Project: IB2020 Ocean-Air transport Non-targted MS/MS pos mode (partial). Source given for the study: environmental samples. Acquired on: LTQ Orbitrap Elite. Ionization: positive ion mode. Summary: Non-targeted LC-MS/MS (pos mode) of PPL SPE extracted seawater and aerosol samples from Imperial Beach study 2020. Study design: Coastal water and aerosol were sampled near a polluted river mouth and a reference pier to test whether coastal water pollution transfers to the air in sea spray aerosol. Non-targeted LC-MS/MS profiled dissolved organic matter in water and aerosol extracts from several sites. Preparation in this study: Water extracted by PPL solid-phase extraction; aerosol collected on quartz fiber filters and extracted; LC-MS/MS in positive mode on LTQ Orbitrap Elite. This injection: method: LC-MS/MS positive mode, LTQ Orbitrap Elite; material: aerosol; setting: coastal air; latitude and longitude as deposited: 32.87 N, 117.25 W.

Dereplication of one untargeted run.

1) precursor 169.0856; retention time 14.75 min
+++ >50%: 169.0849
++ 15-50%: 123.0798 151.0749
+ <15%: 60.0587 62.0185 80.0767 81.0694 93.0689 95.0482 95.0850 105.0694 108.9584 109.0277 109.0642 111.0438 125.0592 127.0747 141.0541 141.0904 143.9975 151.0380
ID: Likely formula C9H12O3 ([M+H]+, ion C9H13O3+).
Possible structures for C9H12O3 [M+H]+ (probability): 3-methyl-2-(3-oxobutyl)-2H-furan-5-one, CC(=O)CCC1OC(=O)C=C1C 0.11 | 3,5-dimethyl-5-(2-oxopropyl)furan-2-one, CC(=O)CC1(C)C=C(C)C(=O)O1 0.04 | 8-oxaspiro[4.5]decane-7,9-dione, O=C1CC2(CCCC2)CC(=O)O1 0.03 | not listed 0.82
Peak assignments: 81.0694 C6H9+ (loss of C3H4O3) | 93.0689 C7H9+ (loss of C2H4O3) | 95.0482 C6H7O+ (loss of C3H6O2) | 95.0850 C7H11+ (loss of C2H2O3) | 105.0694 C8H9+ (loss of CH2O2 + H2O) | 109.0277 C6H5O2+ (loss of C3H8O) | 109.0642 C7H9O+ (loss of C2H4O2) | 111.0438 C6H7O2+ (loss of C3H6O) | 123.0798 C8H11O+ (loss of CH2O2) | 125.0592 C7H9O2+ (loss of C2H4O) | 127.0747 C7H11O2+ (loss of C2H2O) | 141.0541 C7H9O3+ (loss of C2H4) | 141.0904 C8H13O2+ (loss of CO) | 151.0749 C9H11O2+ (loss of H2O) | 169.0849 C9H13O3+ (precursor)

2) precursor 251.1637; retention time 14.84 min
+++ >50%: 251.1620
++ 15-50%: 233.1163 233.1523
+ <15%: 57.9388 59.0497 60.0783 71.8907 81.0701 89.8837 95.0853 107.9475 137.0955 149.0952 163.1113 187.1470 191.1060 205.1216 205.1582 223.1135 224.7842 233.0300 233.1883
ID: Ion formula C15H23O3+; adduct and structure open.
Possible structures (probability): 1-alpha-hydroxy-isodrimenine, CC1(C)CCC(O)C2(C)C3=C(CCC12)COC3=O as [M+H]+ 0.07 | 3Beta-Hydroxyconfertifolin, CC12CCC(O)C(C)(C)C1CCC1=C2COC1=O as [M+H]+ 0.05 | Heyneanone B, CC1=CC(=O)C(=C(C)C)CC(O)C(C)(O)CCC1O as [M+H-H2O]+ 0.04 | tremul-2-ene-12(11)-lactone, CC1CCC2=C(COC2=O)C2(O)CC(C)(C)CC12 as [M+H]+ 0.03 | not listed 0.81
Peak assignments: 59.0497 C3H7O+ (loss of C12H16O2) | 81.0701 C6H9+ (loss of C9H14O3) | 95.0853 C7H11+ (loss of C8H12O3) | 137.0955 C9H13O+ (loss of C6H10O2) | 149.0952 C10H13O+ (loss of C5H10O2) | 163.1113 C11H15O+ (loss of C4H8O2) | 187.1470 C14H19+ (loss of CH2O2 + H2O) | 191.1060 C12H15O2+ (loss of C3H8O) | 205.1216 C13H17O2+ (loss of C2H6O) | 205.1582 C14H21O+ (loss of CH2O2) | 233.1523 C15H21O2+ (loss of H2O) | 251.1620 C15H23O3+ (precursor)

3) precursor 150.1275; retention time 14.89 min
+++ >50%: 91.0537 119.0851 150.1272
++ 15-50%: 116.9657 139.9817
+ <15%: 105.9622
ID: Ion formula C10H16N+; adduct and structure open. Class: Benzene and substituted derivatives.
Peak assignments: 91.0537 C7H7+ (loss of C3H9N) | 119.0851 C9H11+ (loss of CH5N) | 150.1272 C10H16N+ (precursor)

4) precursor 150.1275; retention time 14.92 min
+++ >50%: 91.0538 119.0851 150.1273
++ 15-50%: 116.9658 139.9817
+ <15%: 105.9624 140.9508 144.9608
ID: Ion formula C10H16N+; adduct and structure open. Class: Benzene and substituted derivatives.
Peak assignments: 91.0538 C7H7+ (loss of C3H9N) | 119.0851 C9H11+ (loss of CH5N) | 150.1273 C10H16N+ (precursor)

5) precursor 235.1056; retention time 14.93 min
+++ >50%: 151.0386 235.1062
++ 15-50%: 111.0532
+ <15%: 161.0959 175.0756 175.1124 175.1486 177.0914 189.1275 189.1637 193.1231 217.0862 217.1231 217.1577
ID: Unknown.

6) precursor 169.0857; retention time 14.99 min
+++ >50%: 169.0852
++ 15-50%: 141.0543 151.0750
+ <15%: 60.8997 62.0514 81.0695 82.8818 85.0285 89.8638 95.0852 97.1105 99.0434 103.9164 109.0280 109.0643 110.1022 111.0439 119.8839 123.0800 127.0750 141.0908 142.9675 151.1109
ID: Likely formula C9H12O3 ([M+H]+, ion C9H13O3+).
Possible structures for C9H12O3 [M+H]+ (probability): 3-methyl-2-(3-oxobutyl)-2H-furan-5-one, CC(=O)CCC1OC(=O)C=C1C 0.11 | 3,5-dimethyl-5-(2-oxopropyl)furan-2-one, CC(=O)CC1(C)C=C(C)C(=O)O1 0.04 | 8-oxaspiro[4.5]decane-7,9-dione, O=C1CC2(CCCC2)CC(=O)O1 0.03 | not listed 0.82
Peak assignments: 81.0695 C6H9+ (loss of C3H4O3) | 85.0285 C4H5O2+ (loss of C5H8O) | 95.0852 C7H11+ (loss of C2H2O3) | 99.0434 C5H7O2+ (loss of C4H6O) | 109.0280 C6H5O2+ (loss of C3H8O) | 109.0643 C7H9O+ (loss of C2H4O2) | 111.0439 C6H7O2+ (loss of C3H6O) | 123.0800 C8H11O+ (loss of CH2O2) | 127.0750 C7H11O2+ (loss of C2H2O) | 141.0543 C7H9O3+ (loss of C2H4) | 141.0908 C8H13O2+ (loss of CO) | 151.0750 C9H11O2+ (loss of H2O) | 169.0852 C9H13O3+ (precursor)

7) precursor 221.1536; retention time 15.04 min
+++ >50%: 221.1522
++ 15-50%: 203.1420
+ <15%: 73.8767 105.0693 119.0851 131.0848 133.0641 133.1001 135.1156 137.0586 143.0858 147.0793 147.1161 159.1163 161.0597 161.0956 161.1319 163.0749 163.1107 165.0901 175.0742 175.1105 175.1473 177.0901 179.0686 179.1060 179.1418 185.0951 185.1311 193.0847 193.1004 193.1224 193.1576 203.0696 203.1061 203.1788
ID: Ion formula C14H21O2+; adduct and structure open.
Peak assignments: 105.0693 C8H9+ (loss of C6H12O2) | 119.0851 C9H11+ (loss of C5H10O2) | 131.0848 C10H11+ (loss of C4H10O2) | 133.0641 C9H9O+ (loss of C5H12O) | 133.1001 C10H13+ (loss of C4H8O2) | 135.1156 C10H15+ (loss of C4H6O2) | 137.0586 C8H9O2+ (loss of C6H12) | 143.0858 C11H11+ (loss of C3H10O2) | 147.0793 C10H11O+ (loss of C4H10O) | 147.1161 C11H15+ (loss of C3H6O2) | 159.1163 C12H15+ (loss of C2H6O2) | 161.0956 C11H13O+ (loss of C3H8O) | 161.1319 C12H17+ (loss of C2H4O2) | 163.0749 C10H11O2+ (loss of C4H10) | 163.1107 C11H15O+ (loss of C3H6O) | 165.0901 C10H13O2+ (loss of C4H8) | 175.1105 C12H15O+ (loss of C2H6O) | 175.1473 C13H19+ (loss of CH2O2) | 177.0901 C11H13O2+ (loss of C3H8) | 179.1060 C11H15O2+ (loss of C3H6) | 179.1418 C12H19O+ (loss of C2H2O) | 185.1311 C14H17+ (loss of 2 H2O) | 193.1224 C12H17O2+ (loss of C2H4) | 193.1576 C13H21O+ (loss of CO) | 203.1420 C14H19O+ (loss of H2O) | 221.1522 C14H21O2+ (precursor)

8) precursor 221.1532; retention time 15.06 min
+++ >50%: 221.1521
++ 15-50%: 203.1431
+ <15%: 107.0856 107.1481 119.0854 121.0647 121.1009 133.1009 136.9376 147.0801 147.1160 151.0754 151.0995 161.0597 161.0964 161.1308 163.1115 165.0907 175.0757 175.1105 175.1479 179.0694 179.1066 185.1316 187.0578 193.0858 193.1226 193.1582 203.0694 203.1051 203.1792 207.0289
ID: Ion formula C14H21O2+; adduct and structure open.
Peak assignments: 107.0856 C8H11+ (loss of C6H10O2) | 119.0854 C9H11+ (loss of C5H10O2) | 121.0647 C8H9O+ (loss of C6H12O) | 121.1009 C9H13+ (loss of C5H8O2) | 133.1009 C10H13+ (loss of C4H8O2) | 147.0801 C10H11O+ (loss of C4H10O) | 147.1160 C11H15+ (loss of C3H6O2) | 151.0754 C9H11O2+ (loss of C5H10) | 161.0964 C11H13O+ (loss of C3H8O) | 163.1115 C11H15O+ (loss of C3H6O) | 165.0907 C10H13O2+ (loss of C4H8) | 175.1105 C12H15O+ (loss of C2H6O) | 175.1479 C13H19+ (loss of CH2O2) | 179.1066 C11H15O2+ (loss of C3H6) | 185.1316 C14H17+ (loss of 2 H2O) | 193.1226 C12H17O2+ (loss of C2H4) | 193.1582 C13H21O+ (loss of CO) | 203.1431 C14H19O+ (loss of H2O) | 221.1521 C14H21O2+ (precursor)

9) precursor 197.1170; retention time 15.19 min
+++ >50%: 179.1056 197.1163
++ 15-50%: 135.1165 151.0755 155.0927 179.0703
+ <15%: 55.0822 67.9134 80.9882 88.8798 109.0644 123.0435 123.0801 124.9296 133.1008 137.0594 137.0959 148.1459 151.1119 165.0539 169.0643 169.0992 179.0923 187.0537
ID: Likely formula C11H16O3 ([M+H]+, ion C11H17O3+).
Possible structures for C11H16O3 [M+H]+ (probability): Loliolide, CC1(C)CC(O)CC2(C)OC(=O)C=C12 0.41 | not listed 0.59
Peak assignments: 109.0644 C7H9O+ (loss of C4H8O2) | 123.0435 C7H7O2+ (loss of C4H10O) | 123.0801 C8H11O+ (loss of C3H6O2) | 133.1008 C10H13+ (loss of CH2O2 + H2O) | 135.1165 C10H15+ (loss of CH2O3) | 137.0594 C8H9O2+ (loss of C3H8O) | 137.0959 C9H13O+ (loss of C2H4O2) | 151.0755 C9H11O2+ (loss of C2H6O) | 151.1119 C10H15O+ (loss of CH2O2) | 179.1056 C11H15O2+ (loss of H2O) | 197.1163 C11H17O3+ (precursor)

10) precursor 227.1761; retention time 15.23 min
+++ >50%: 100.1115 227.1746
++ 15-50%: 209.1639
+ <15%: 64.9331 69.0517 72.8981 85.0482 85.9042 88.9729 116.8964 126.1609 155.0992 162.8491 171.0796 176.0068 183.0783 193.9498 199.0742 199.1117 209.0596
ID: Not annotated.

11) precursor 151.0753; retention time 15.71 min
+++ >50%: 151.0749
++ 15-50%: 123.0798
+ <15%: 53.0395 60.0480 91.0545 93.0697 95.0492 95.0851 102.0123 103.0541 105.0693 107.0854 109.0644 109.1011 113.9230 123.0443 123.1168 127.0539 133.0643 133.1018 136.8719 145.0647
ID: Ion formula C9H11O2+; adduct and structure open.
Peak assignments: 91.0545 C7H7+ (loss of C2H4O2) | 93.0697 C7H9+ (loss of C2H2O2) | 95.0492 C6H7O+ (loss of C3H4O) | 95.0851 C7H11+ (loss of C2O2) | 103.0541 C8H7+ (loss of CH4O2) | 105.0693 C8H9+ (loss of CH2O2) | 107.0854 C8H11+ (loss of CO2) | 109.0644 C7H9O+ (loss of C2H2O) | 123.0443 C7H7O2+ (loss of C2H4) | 123.0798 C8H11O+ (loss of CO) | 133.0643 C9H9O+ (loss of H2O) | 151.0749 C9H11O2+ (precursor)

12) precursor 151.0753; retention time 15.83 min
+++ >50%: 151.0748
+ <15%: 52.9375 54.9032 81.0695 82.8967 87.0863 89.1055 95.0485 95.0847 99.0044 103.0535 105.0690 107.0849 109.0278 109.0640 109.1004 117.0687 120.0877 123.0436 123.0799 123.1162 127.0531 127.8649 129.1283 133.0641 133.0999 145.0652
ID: Ion formula C9H11O2+; adduct and structure open.
Peak assignments: 81.0695 C6H9+ (loss of C3H2O2) | 95.0485 C6H7O+ (loss of C3H4O) | 95.0847 C7H11+ (loss of C2O2) | 103.0535 C8H7+ (loss of CH4O2) | 105.0690 C8H9+ (loss of CH2O2) | 107.0849 C8H11+ (loss of CO2) | 109.0278 C6H5O2+ (loss of C3H6) | 109.0640 C7H9O+ (loss of C2H2O) | 123.0436 C7H7O2+ (loss of C2H4) | 123.0799 C8H11O+ (loss of CO) | 133.0641 C9H9O+ (loss of H2O) | 151.0748 C9H11O2+ (precursor)

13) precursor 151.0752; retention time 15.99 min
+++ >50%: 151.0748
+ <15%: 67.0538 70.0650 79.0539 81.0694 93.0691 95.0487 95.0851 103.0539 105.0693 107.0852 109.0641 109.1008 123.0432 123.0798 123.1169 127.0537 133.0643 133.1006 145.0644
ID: Ion formula C9H11O2+; adduct and structure open.
Peak assignments: 67.0538 C5H7+ (loss of C4H4O2) | 79.0539 C6H7+ (loss of C3H4O2) | 81.0694 C6H9+ (loss of C3H2O2) | 93.0691 C7H9+ (loss of C2H2O2) | 95.0487 C6H7O+ (loss of C3H4O) | 95.0851 C7H11+ (loss of C2O2) | 103.0539 C8H7+ (loss of CH4O2) | 105.0693 C8H9+ (loss of CH2O2) | 107.0852 C8H11+ (loss of CO2) | 109.0641 C7H9O+ (loss of C2H2O) | 123.0432 C7H7O2+ (loss of C2H4) | 123.0798 C8H11O+ (loss of CO) | 133.0643 C9H9O+ (loss of H2O) | 151.0748 C9H11O2+ (precursor)
